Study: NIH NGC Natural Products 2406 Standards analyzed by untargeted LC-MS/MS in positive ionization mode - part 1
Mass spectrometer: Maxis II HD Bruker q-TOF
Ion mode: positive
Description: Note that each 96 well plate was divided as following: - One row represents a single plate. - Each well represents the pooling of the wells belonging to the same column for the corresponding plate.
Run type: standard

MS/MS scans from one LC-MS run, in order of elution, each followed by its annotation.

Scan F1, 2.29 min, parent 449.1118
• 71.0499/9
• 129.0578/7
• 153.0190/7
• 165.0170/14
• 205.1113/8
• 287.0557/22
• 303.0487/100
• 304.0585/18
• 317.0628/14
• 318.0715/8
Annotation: Ion formula C21H21O11+; adduct and structure open. Class: Flavonoids.

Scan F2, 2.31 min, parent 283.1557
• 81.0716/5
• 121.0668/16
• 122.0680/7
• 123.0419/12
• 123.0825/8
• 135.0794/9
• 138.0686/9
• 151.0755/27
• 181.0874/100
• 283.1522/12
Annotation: Likely formula C15H22O5 ([M+H]+, ion C15H23O5+).

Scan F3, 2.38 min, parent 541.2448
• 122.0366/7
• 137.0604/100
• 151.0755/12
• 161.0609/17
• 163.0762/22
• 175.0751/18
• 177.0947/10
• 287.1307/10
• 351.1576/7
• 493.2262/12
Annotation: Likely formula C30H36O9 ([M+H]+, ion C30H37O9+).

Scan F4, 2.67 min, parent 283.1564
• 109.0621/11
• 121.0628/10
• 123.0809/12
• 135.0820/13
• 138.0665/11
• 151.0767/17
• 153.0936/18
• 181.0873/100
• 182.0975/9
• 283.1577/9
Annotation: Likely formula C15H22O5 ([M+H]+, ion C15H23O5+).

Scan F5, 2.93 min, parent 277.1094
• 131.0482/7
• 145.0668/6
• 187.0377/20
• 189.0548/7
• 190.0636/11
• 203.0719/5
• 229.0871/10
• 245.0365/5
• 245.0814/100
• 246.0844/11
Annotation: Likely formula C15H16O5 ([M+H]+, ion C15H17O5+). Class: Coumarins and derivatives.

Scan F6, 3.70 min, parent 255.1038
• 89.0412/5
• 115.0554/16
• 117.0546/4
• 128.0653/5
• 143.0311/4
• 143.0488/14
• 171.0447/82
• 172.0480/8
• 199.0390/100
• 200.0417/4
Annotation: Ion formula C16H15O3+; adduct and structure open.
Possible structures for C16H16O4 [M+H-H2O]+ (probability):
- 2',6'-dihydroxy-4'-methoxydihydrochalcone, COc1cc(O)c(C(=O)CCc2ccccc2)c(O)c1: 21%
- other: 79%

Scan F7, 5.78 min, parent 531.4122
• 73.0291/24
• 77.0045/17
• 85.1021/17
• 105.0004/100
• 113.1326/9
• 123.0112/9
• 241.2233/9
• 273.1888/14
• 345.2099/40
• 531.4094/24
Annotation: Likely formula C30H58O5S ([M+H]+, ion C30H59O5S+). Class: Carboxylic acids and derivatives.
Possible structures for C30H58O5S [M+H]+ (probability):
- Didodecyl 3,3'-sulphinylbispropionate, CCCCCCCCCCCCOC(=O)CC[S+]([O-])CCC(=O)OCCCCCCCCCCCC: 44%
- CCCCCCCCCCCCOC(=O)CCSCCC(=O)OCCCCCCC(O)CCCCC: 4%
- CCCCCCCCCCCCOC(=O)CCSCC(O)C(=O)OCCCCCCCCCCCC: 3%
- CCCCCCCCCCCCOC(=O)CCSCCC(=O)OCCCCCCCCCCCCO (in silico): 3%
- other: 46%
